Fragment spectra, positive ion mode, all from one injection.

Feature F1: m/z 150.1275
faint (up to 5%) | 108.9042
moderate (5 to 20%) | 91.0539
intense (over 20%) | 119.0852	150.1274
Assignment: Ion formula C10H16N+; adduct and structure open. (p = 1.00). tR 785 s.
Assigned peaks: 91.0539: C7H7+ (loss of C3H9N); 119.0852: C9H11+ (loss of CH5N); 150.1274: C10H16N+ precursor

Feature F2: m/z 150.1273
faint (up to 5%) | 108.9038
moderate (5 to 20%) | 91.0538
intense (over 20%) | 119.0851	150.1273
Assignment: Ion formula C10H16N+; adduct and structure open. Class: Benzene and substituted derivatives. (p = 1.00). tR 815 s.
Assigned peaks: 91.0538: C7H7+ (loss of C3H9N); 119.0851: C9H11+ (loss of CH5N); 150.1273: C10H16N+ precursor

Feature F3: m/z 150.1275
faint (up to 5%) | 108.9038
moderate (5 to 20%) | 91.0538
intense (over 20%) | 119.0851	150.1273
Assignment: Ion formula C10H16N+; adduct and structure open. (p = 1.00). tR 782 s.
Assigned peaks: 91.0538: C7H7+ (loss of C3H9N); 119.0851: C9H11+ (loss of CH5N); 150.1273: C10H16N+ precursor

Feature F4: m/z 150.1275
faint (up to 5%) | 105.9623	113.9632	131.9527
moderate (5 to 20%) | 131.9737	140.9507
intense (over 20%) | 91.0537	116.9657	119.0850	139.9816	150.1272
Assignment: Ion formula C10H16N+; adduct and structure open. Class: Benzene and substituted derivatives. (p = 1.00). tR 850 s.
Assigned peaks: 91.0537: C7H7+ (loss of C3H9N); 119.0850: C9H11+ (loss of CH5N); 150.1272: C10H16N+ precursor

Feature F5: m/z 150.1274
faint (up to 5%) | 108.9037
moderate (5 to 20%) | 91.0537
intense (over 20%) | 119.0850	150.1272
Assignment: Ion formula C10H16N+; adduct and structure open. Class: Benzene and substituted derivatives. (p = 1.00). tR 834 s.
Assigned peaks: 91.0537: C7H7+ (loss of C3H9N); 119.0850: C9H11+ (loss of CH5N); 150.1272: C10H16N+ precursor

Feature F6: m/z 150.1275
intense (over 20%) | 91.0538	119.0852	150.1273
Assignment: Ion formula C10H16N+; adduct and structure open. (p = 1.00). tR 747 s.
Assigned peaks: 91.0538: C7H7+ (loss of C3H9N); 119.0852: C9H11+ (loss of CH5N); 150.1273: C10H16N+ precursor

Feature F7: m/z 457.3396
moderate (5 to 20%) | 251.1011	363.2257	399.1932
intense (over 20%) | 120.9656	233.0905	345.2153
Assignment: Unknown. tR 718 s.

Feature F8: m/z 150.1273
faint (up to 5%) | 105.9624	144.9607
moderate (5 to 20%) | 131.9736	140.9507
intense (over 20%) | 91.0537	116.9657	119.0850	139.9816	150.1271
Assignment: Ion formula C10H16N+; adduct and structure open. (p = 1.00). tR 852 s.
Assigned peaks: 91.0537: C7H7+ (loss of C3H9N); 119.0850: C9H11+ (loss of CH5N); 150.1271: C10H16N+ precursor

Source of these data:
Source given for the study: environmental samples
MS platform: LTQ Orbitrap Elite
Study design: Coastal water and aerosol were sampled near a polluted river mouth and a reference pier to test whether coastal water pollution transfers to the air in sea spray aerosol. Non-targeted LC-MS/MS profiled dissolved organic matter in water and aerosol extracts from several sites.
Latitude and longitude as deposited: 32.54 N, 117.12 W
Method: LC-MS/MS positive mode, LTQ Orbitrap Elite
Material: aerosol
Setting: coastal air
Site: Border Field
Dataset: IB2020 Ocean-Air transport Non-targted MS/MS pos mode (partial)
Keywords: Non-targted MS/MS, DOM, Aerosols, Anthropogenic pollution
